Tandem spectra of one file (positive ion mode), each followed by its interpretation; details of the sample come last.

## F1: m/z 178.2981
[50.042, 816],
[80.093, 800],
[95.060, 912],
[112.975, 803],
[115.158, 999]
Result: Unassigned. Eluted at 504 s.

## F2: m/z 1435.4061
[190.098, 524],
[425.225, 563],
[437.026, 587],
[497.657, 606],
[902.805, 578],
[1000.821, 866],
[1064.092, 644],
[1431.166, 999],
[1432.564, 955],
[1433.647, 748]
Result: Unassigned. Eluted at 524 s.

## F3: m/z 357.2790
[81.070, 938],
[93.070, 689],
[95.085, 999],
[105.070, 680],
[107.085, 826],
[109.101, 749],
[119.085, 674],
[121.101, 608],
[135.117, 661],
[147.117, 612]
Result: The ion is C24H37O2+. Possibly formed in the source. Eluted at 538 s.
Annotated peaks: 81.070 C6H9+; 93.070 C7H9+; 95.085 C7H11+; 105.070 C8H9+; 107.085 C8H11+; 109.101 C8H13+; 119.085 C9H11+; 121.101 C9H13+; 135.117 C10H15+; 147.117 C11H15+

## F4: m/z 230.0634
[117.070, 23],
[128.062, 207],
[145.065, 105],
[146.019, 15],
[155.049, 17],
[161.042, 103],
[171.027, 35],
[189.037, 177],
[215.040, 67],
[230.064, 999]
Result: The ion is C13H12NOS+. Likely class: Benzothiazoles. Eluted at 542 s.
Annotated peaks: 117.070 C9H9+ loss of C4H3NOS; 128.062 C10H8+•; 145.065 C10H9O+ loss of C3H3NS; 155.049 C11H7O+ loss of C2H5NS; 161.042 C10H9S+ loss of C3H3NO; 171.027 C11H7S+ loss of C2H5NO; 189.037 C11H9OS+ loss of C2H3N; 215.040 C12H9NOS+•; 230.064 precursor

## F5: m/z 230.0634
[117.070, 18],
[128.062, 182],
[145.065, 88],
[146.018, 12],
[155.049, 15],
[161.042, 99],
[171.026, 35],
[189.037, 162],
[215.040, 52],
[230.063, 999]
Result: The ion is C13H12NOS+. Eluted at 546 s.
Annotated peaks: 117.070 C9H9+ loss of C4H3NOS; 128.062 C10H8+•; 145.065 C10H9O+ loss of C3H3NS; 155.049 C11H7O+ loss of C2H5NS; 161.042 C10H9S+ loss of C3H3NO; 171.026 C11H7S+ loss of C2H5NO; 189.037 C11H9OS+ loss of C2H3N; 215.040 C12H9NOS+•; 230.063 precursor

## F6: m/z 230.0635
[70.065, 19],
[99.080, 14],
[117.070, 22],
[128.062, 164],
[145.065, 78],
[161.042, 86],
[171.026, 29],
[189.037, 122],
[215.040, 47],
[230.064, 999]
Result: The ion is C13H12NOS+. Eluted at 549 s.
Annotated peaks: 117.070 C9H9+ loss of C4H3NOS; 128.062 C10H8+•; 145.065 C10H9O+ loss of C3H3NS; 161.042 C10H9S+ loss of C3H3NO; 171.026 C11H7S+ loss of C2H5NO; 189.037 C11H9OS+ loss of C2H3N; 215.040 C12H9NOS+•; 230.064 precursor

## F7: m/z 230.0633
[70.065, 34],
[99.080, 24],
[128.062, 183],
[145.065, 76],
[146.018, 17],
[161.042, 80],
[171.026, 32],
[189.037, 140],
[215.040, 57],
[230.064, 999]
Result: The ion is C13H12NOS+. Eluted at 553 s.
Annotated peaks: 128.062 C10H8+•; 145.065 C10H9O+ loss of C3H3NS; 161.042 C10H9S+ loss of C3H3NO; 171.026 C11H7S+ loss of C2H5NO; 189.037 C11H9OS+ loss of C2H3N; 215.040 C12H9NOS+•; 230.064 precursor

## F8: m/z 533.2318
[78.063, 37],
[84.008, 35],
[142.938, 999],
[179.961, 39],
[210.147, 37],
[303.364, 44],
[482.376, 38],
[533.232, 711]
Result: Unassigned. Eluted at 565 s.

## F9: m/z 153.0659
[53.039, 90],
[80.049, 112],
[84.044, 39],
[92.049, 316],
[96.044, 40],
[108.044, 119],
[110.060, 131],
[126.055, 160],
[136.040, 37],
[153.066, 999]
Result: N1-Methyl-2-pyridone-5-carboxamide, Cn1cc(C(N)=O)ccc1=O or a close isomer (C7H8N2O2, [M+H]+). Eluted at 575 s.
Annotated peaks: 53.039 C4H5+ loss of C3H4N2O2; 80.049 C5H6N+ loss of C2H3NO2; 84.044 C4H6NO+ loss of C3H3NO; 92.049 C6H6N+ loss of CH3NO2; 96.044 C5H6NO+ loss of C2H3NO; 108.044 C6H6NO+ loss of CH3NO; 110.060 C6H8NO+ loss of HNCO; 126.055 C6H8NO2+ loss of HCN; 136.040 C7H6NO2+ loss of NH3; 153.066 precursor
Chance of each structure for C7H8N2O2 [M+H]+: N1-Methyl-2-pyridone-5-carboxamide, Cn1cc(C(N)=O)ccc1=O, p=0.48; other, p=0.52

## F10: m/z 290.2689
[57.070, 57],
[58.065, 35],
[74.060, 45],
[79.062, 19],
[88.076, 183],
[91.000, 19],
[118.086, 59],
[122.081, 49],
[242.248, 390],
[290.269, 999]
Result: The ion is C16H36NO3+. Likely class: Organonitrogen compounds. Eluted at 582 s.
Annotated peaks: 57.070 C4H9+; 58.065 C3H8N+; 74.060 C3H8NO+; 88.076 C4H10NO+; 118.086 C5H12NO2+ loss of C11H24O; 122.081 C4H12NO3+ loss of C12H24; 242.248 C15H32NO+ loss of CH4O2; 290.269 precursor

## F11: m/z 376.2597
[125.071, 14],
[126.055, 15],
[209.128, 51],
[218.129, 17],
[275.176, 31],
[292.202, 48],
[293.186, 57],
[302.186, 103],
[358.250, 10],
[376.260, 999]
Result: The ion is C21H34N3O3+. Eluted at 583 s.
Annotated peaks: 125.071 C6H9N2O+; 126.055 C6H8NO2+; 209.128 C11H17N2O2+ loss of C10H17NO; 218.129 C12H16N3O+ loss of C9H18O2; 275.176 C16H23N2O2+ loss of C5H11NO; 292.202 C16H26N3O2+ loss of C5H8O; 293.186 C16H25N2O3+ loss of C5H9N; 302.186 C17H24N3O2+ loss of C4H10O; 358.250 C21H32N3O2+ loss of H2O; 376.260 precursor

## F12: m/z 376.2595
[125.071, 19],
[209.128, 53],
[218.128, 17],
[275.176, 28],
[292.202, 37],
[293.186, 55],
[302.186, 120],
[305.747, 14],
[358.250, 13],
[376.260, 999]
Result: The ion is C21H34N3O3+. Eluted at 587 s.
Annotated peaks: 125.071 C6H9N2O+; 209.128 C11H17N2O2+ loss of C10H17NO; 218.128 C12H16N3O+ loss of C9H18O2; 275.176 C16H23N2O2+ loss of C5H11NO; 292.202 C16H26N3O2+ loss of C5H8O; 293.186 C16H25N2O3+ loss of C5H9N; 302.186 C17H24N3O2+ loss of C4H10O; 376.260 precursor

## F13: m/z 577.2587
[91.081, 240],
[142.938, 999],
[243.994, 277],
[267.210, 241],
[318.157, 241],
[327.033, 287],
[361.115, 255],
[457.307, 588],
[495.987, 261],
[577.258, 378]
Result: Unknown. Eluted at 591 s.

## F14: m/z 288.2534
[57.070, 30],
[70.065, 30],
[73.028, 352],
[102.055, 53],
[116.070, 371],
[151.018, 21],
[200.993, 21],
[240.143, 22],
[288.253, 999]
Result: The ion is C16H34NO3+. Eluted at 608 s.
Annotated peaks: 57.070 C4H9+; 70.065 C4H8N+; 73.028 C3H5O2+; 102.055 C4H8NO2+ loss of C12H26O; 116.070 C5H10NO2+ loss of C11H24O; 288.253 precursor

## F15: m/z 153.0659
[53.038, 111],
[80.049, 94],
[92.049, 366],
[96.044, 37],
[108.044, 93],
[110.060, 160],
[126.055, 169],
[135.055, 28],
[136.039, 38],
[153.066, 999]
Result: Level 3: C7H8N2O2 | [M+H]+ | Cn1ccc(=O)c(C(=N)O)c1 or isomer. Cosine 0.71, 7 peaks. Eluted at 619 s.
Annotated peaks: 53.038 C4H5+ loss of C3H4N2O2; 80.049 C5H6N+ loss of C2H3NO2; 92.049 C6H6N+ loss of CH3NO2; 108.044 C6H6NO+ loss of CH3NO; 136.039 C7H6NO2+ loss of NH3; 153.066 precursor

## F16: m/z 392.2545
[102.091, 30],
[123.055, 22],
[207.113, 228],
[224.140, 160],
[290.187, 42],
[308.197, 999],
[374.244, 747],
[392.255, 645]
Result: The ion is C21H34N3O4+. Eluted at 624 s.
Annotated peaks: 207.113 C11H15N2O2+ loss of C10H19NO2; 224.140 C11H18N3O2+ loss of C10H16O2; 290.187 C16H24N3O2+ loss of C5H10O2; 308.197 C16H26N3O3+ loss of C5H8O; 374.244 C21H32N3O3+ loss of H2O; 392.255 precursor

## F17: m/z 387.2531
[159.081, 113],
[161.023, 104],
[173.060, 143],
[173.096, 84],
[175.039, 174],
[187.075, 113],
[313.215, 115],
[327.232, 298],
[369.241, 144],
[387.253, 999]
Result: The ion is C24H35O4+. Eluted at 627 s.
Annotated peaks: 159.081 C11H11O+; 161.023 C9H5O3+; 173.060 C11H9O2+; 173.096 C12H13O+; 175.039 C10H7O3+; 187.075 C12H11O2+; 313.215 C21H29O2+ loss of C3H6O2; 327.232 C22H31O2+ loss of C2H4O2; 369.241 C24H33O3+ loss of H2O; 387.253 precursor

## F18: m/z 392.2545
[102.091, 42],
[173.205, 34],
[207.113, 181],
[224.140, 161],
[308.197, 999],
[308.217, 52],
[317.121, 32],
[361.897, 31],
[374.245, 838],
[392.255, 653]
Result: Likely formula C21H33N3O4 ([M+H]+, ion C21H34N3O4+). Likely class: Benzene and substituted derivatives. Eluted at 628 s.
Annotated peaks: 102.091 C5H12NO+; 207.113 C11H15N2O2+ loss of C10H19NO2; 224.140 C11H18N3O2+ loss of C10H16O2; 308.197 C16H26N3O3+ loss of C5H8O; 392.255 precursor
Chance of each structure for C21H33N3O4 [M+H]+: CC(C)(C)C(=O)Nc1cc(NC(=O)C(C)(C)C)c(O)c(NC(=O)C(C)(C)C)c1 (in silico), p=0.04; CC(C)CC(=O)Nc1cc(NC(=O)CC(C)C)c(O)c(NC(=O)CC(C)C)c1 (in silico), p=0.04; CCCCC(=O)Nc1cc(NC(=O)CCCC)c(O)c(NC(=O)CCCC)c1 (in silico), p=0.03; other, p=0.89

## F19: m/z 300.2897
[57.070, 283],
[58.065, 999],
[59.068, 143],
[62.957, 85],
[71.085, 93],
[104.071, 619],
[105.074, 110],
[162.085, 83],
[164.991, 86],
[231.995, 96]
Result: The ion is C18H38NO2+. Eluted at 635 s.
Annotated peaks: 57.070 C4H9+; 58.065 C3H8N+; 71.085 C5H11+; 104.071 C4H10NO2+ loss of C14H28
Chance of each structure: laurcetium, CCCCCCCCCCCC[N+](C)(C)CC(=O)OCC as [M]+, p=0.06; carboxymethyl-dimethyl-tetradecylazanium, CCCCCCCCCCCCCC[N+](C)(C)CC(=O)O as [M+H]+, p=0.04; other, p=0.90

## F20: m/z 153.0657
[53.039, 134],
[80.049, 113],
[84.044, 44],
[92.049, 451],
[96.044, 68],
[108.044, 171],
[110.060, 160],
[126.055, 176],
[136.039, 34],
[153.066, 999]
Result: Level 3: C7H8N2O2 | [M+H]+ | Cn1ccc(=O)c(C(=N)O)c1 or isomer. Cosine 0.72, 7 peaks. Eluted at 636 s.
Annotated peaks: 53.039 C4H5+ loss of C3H4N2O2; 80.049 C5H6N+ loss of C2H3NO2; 84.044 C4H6NO+ loss of C3H3NO; 92.049 C6H6N+ loss of CH3NO2; 108.044 C6H6NO+ loss of CH3NO; 136.039 C7H6NO2+ loss of NH3; 153.066 precursor

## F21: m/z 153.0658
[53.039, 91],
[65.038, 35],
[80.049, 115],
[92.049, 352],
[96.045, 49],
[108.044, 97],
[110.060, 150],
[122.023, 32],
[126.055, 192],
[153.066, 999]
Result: N1-Methyl-2-pyridone-5-carboxamide, Cn1cc(C(N)=O)ccc1=O or a close isomer (C7H8N2O2, [M+H]+). Eluted at 640 s.
Annotated peaks: 53.039 C4H5+ loss of C3H4N2O2; 65.038 C5H5+ loss of C2H4N2O2; 80.049 C5H6N+ loss of C2H3NO2; 92.049 C6H6N+ loss of CH3NO2; 96.045 C5H6NO+ loss of C2H3NO; 108.044 C6H6NO+ loss of CH3NO; 110.060 C6H8NO+ loss of HNCO; 122.023 C6H4NO2+ loss of CH5N; 126.055 C6H8NO2+ loss of HCN; 153.066 precursor
Chance of each structure for C7H8N2O2 [M+H]+: N1-Methyl-2-pyridone-5-carboxamide, Cn1cc(C(N)=O)ccc1=O, p=0.48; other, p=0.52

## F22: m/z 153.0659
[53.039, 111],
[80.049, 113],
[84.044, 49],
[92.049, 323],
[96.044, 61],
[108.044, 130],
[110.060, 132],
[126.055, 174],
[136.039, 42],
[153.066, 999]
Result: [M+H]+ of C7H8N2O2; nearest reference c1cn(C)cc(C(=N)O)c1=O, or a close isomer. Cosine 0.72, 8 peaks. Eluted at 643 s.
Annotated peaks: 53.039 C4H5+ loss of C3H4N2O2; 80.049 C5H6N+ loss of C2H3NO2; 84.044 C4H6NO+ loss of C3H3NO; 92.049 C6H6N+ loss of CH3NO2; 108.044 C6H6NO+ loss of CH3NO; 136.039 C7H6NO2+ loss of NH3; 153.066 precursor

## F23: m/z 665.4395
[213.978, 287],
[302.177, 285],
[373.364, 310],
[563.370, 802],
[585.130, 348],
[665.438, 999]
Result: No annotation. Eluted at 644 s.

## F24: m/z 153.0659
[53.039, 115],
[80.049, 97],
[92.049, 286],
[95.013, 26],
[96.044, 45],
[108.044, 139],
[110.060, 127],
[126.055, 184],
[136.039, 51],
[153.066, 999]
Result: Level 3: C7H8N2O2 | [M+H]+ | Cn1ccc(=O)c(C(=N)O)c1 or isomer. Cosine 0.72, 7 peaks. Eluted at 652 s.
Annotated peaks: 53.039 C4H5+ loss of C3H4N2O2; 80.049 C5H6N+ loss of C2H3NO2; 92.049 C6H6N+ loss of CH3NO2; 95.013 C5H3O2+ loss of C2H6N2; 108.044 C6H6NO+ loss of CH3NO; 136.039 C7H6NO2+ loss of NH3; 153.066 precursor

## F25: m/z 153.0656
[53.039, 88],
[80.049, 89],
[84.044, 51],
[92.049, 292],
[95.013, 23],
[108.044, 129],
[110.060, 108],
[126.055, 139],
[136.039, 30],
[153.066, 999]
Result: C7H8N2O2, [M+H]+: Cn1ccc(=O)c(C(=N)O)c1 or an isomer (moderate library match). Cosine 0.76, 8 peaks. Eluted at 666 s.
Annotated peaks: 53.039 C4H5+ loss of C3H4N2O2; 80.049 C5H6N+ loss of C2H3NO2; 84.044 C4H6NO+ loss of C3H3NO; 92.049 C6H6N+ loss of CH3NO2; 95.013 C5H3O2+ loss of C2H6N2; 108.044 C6H6NO+ loss of CH3NO; 136.039 C7H6NO2+ loss of NH3; 153.066 precursor

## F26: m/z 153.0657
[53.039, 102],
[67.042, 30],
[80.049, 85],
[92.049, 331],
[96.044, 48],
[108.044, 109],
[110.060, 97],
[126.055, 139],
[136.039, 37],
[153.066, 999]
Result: Level 3: C7H8N2O2 | [M+H]+ | Cn1ccc(=O)c(C(=N)O)c1 or isomer Could also be N1-Methyl-2-pyridone-5-carboxamide (Cn1cc(C(=N)O)ccc1=O). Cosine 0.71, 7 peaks. Eluted at 669 s.
Annotated peaks: 53.039 C4H5+ loss of C3H4N2O2; 80.049 C5H6N+ loss of C2H3NO2; 92.049 C6H6N+ loss of CH3NO2; 108.044 C6H6NO+ loss of CH3NO; 136.039 C7H6NO2+ loss of NH3; 153.066 precursor

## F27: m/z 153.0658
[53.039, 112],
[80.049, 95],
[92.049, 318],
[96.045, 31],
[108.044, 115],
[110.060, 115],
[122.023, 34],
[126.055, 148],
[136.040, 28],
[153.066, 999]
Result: N1-Methyl-2-pyridone-5-carboxamide, Cn1cc(C(N)=O)ccc1=O or a close isomer (C7H8N2O2, [M+H]+). Eluted at 673 s.
Annotated peaks: 53.039 C4H5+ loss of C3H4N2O2; 80.049 C5H6N+ loss of C2H3NO2; 92.049 C6H6N+ loss of CH3NO2; 96.045 C5H6NO+ loss of C2H3NO; 108.044 C6H6NO+ loss of CH3NO; 110.060 C6H8NO+ loss of HNCO; 122.023 C6H4NO2+ loss of CH5N; 126.055 C6H8NO2+ loss of HCN; 136.040 C7H6NO2+ loss of NH3; 153.066 precursor
Chance of each structure for C7H8N2O2 [M+H]+: N1-Methyl-2-pyridone-5-carboxamide, Cn1cc(C(N)=O)ccc1=O, p=0.48; other, p=0.52

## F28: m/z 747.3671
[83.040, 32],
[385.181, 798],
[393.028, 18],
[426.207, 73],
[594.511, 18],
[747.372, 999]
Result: Not annotated. Eluted at 695 s.

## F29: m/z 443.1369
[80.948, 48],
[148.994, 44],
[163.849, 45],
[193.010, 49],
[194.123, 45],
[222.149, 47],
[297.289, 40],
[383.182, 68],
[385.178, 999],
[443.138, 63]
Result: Not annotated. Eluted at 696 s.

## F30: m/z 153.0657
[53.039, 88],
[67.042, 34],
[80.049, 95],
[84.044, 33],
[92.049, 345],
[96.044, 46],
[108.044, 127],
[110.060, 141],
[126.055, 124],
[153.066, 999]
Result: [M+H]+ of C7H8N2O2; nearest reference Cn1ccc(=O)c(C(=N)O)c1, or a close isomer. Could also be N1-Methyl-2-pyridone-5-carboxamide (Cn1cc(C(=N)O)ccc1=O). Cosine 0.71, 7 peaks. Eluted at 698 s.
Annotated peaks: 53.039 C4H5+ loss of C3H4N2O2; 80.049 C5H6N+ loss of C2H3NO2; 84.044 C4H6NO+ loss of C3H3NO; 92.049 C6H6N+ loss of CH3NO2; 108.044 C6H6NO+ loss of CH3NO; 153.066 precursor

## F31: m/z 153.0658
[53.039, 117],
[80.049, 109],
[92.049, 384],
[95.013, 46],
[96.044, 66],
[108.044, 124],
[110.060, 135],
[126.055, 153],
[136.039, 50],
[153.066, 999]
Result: [M+H]+ of C7H8N2O2; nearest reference Cn1ccc(=O)c(C(=N)O)c1, or a close isomer. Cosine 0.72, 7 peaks. Eluted at 705 s.
Annotated peaks: 53.039 C4H5+ loss of C3H4N2O2; 80.049 C5H6N+ loss of C2H3NO2; 92.049 C6H6N+ loss of CH3NO2; 95.013 C5H3O2+ loss of C2H6N2; 108.044 C6H6NO+ loss of CH3NO; 136.039 C7H6NO2+ loss of NH3; 153.066 precursor

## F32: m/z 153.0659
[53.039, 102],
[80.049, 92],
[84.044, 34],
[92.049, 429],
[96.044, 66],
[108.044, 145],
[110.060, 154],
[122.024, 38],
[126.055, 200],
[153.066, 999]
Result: The ion is C7H9N2O2+. Eluted at 708 s.
Annotated peaks: 53.039 C4H5+ loss of C3H4N2O2; 80.049 C5H6N+ loss of C2H3NO2; 84.044 C4H6NO+ loss of C3H3NO; 92.049 C6H6N+ loss of CH3NO2; 96.044 C5H6NO+ loss of C2H3NO; 108.044 C6H6NO+ loss of CH3NO; 110.060 C6H8NO+ loss of HNCO; 122.024 C6H4NO2+ loss of CH5N; 126.055 C6H8NO2+ loss of HCN; 153.066 precursor

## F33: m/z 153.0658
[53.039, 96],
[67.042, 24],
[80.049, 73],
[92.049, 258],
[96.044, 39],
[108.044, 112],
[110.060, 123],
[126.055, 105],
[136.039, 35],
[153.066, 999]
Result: [M+H]+ of C7H8N2O2; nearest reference Cn1ccc(=O)c(C(=N)O)c1, or a close isomer. Could also be N1-Methyl-2-pyridone-5-carboxamide (Cn1cc(C(=N)O)ccc1=O). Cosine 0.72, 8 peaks. Eluted at 716 s.
Annotated peaks: 53.039 C4H5+ loss of C3H4N2O2; 80.049 C5H6N+ loss of C2H3NO2; 92.049 C6H6N+ loss of CH3NO2; 108.044 C6H6NO+ loss of CH3NO; 136.039 C7H6NO2+ loss of NH3; 153.066 precursor

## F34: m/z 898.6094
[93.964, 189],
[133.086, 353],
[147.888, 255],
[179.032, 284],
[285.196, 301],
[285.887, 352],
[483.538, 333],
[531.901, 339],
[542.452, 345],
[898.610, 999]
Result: Unknown. Eluted at 717 s.

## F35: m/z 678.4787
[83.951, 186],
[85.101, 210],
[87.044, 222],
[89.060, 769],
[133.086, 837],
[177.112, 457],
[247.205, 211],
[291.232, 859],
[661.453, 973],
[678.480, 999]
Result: Likely formula C35H64O11 ([M+NH4]+, ion C35H68NO11+). Eluted at 718 s.
Annotated peaks: 85.101 C6H13+; 87.044 C4H7O2+; 89.060 C4H9O2+; 133.086 C6H13O3+; 177.112 C8H17O4+; 247.205 C17H27O+; 291.232 C19H31O2+; 661.453 C35H65O11+ loss of NH3; 678.480 precursor
Chance of each structure for C35H64O11 [M+NH4]+: CCCCCCCCCc1ccc(OCCOCCOCCOCCOCCOCCOCCOCCOCCOCCO)cc1, p=0.49; CCCCCCCCCc1ccccc1OCCOCCOCCOCCOCCOCCOCCOCCOCCOCCO, p=0.09; CCC(C)CCC(CC)c1ccc(OCCOCCOCCOCCOCCOCCOCCOCCOCCOCCO)cc1, p=0.04; CC(C)C(C)CC(C)(C)c1ccc(OCCOCCOCCOCCOCCOCCOCCOCCOCCOCCO)cc1, p=0.04; other, p=0.34

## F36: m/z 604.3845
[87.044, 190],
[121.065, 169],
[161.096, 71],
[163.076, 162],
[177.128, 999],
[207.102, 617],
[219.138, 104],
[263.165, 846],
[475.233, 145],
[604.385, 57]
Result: Cc1cc(CCC(=O)OCCOCCOCCOC(=O)CCc2cc(C)c(O)c(C(C)(C)C)c2)cc(C(C)(C)C)c1O or a close isomer (C34H50O8, [M+NH4]+). Eluted at 719 s.
Annotated peaks: 87.044 C4H7O2+; 121.065 C8H9O+; 161.096 C11H13O+; 163.076 C10H11O2+; 177.128 C12H17O+; 207.102 C12H15O3+; 219.138 C14H19O2+; 263.165 C16H23O3+; 475.233 C26H35O8+ loss of C8H19N; 604.385 precursor
Chance of each structure for C34H50O8 [M+NH4]+: Cc1cc(CCC(=O)OCCOCCOCCOC(=O)CCc2cc(C)c(O)c(C(C)(C)C)c2)cc(C(C)(C)C)c1O, p=0.45; other, p=0.55

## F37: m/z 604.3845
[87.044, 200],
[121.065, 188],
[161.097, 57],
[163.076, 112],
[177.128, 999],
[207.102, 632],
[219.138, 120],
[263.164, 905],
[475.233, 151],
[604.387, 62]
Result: Cc1cc(CCC(=O)OCCOCCOCCOC(=O)CCc2cc(C)c(O)c(C(C)(C)C)c2)cc(C(C)(C)C)c1O or a close isomer (C34H50O8, [M+NH4]+). Likely class: Benzene and substituted derivatives. Eluted at 722 s.
Annotated peaks: 87.044 C4H7O2+; 121.065 C8H9O+; 161.097 C11H13O+; 163.076 C10H11O2+; 177.128 C12H17O+; 207.102 C12H15O3+; 219.138 C14H19O2+; 263.164 C16H23O3+; 475.233 C26H35O8+ loss of C8H19N; 604.387 precursor
Chance of each structure for C34H50O8 [M+NH4]+: Cc1cc(CCC(=O)OCCOCCOCCOC(=O)CCc2cc(C)c(O)c(C(C)(C)C)c2)cc(C(C)(C)C)c1O, p=0.44; other, p=0.56

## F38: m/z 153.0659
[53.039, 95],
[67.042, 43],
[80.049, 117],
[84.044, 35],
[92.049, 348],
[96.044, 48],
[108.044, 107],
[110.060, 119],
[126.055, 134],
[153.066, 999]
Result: C7H8N2O2, [M+H]+: Cn1ccc(=O)c(C(=N)O)c1 or an isomer (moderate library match). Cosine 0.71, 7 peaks. Eluted at 727 s.
Annotated peaks: 53.039 C4H5+ loss of C3H4N2O2; 80.049 C5H6N+ loss of C2H3NO2; 84.044 C4H6NO+ loss of C3H3NO; 92.049 C6H6N+ loss of CH3NO2; 108.044 C6H6NO+ loss of CH3NO; 153.066 precursor

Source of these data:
Species: Bifidobacterium longum
Instrument: Orbitrap Fusion Lumos
Study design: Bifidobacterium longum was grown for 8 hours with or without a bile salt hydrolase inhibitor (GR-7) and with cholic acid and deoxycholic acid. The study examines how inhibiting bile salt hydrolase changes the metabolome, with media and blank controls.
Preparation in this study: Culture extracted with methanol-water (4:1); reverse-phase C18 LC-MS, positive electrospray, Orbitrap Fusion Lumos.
Extract: methanol-water (4:1)
Treatment: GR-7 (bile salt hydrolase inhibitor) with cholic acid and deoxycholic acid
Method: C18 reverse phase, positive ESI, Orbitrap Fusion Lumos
Time: 8 hours
Material: culture
Project: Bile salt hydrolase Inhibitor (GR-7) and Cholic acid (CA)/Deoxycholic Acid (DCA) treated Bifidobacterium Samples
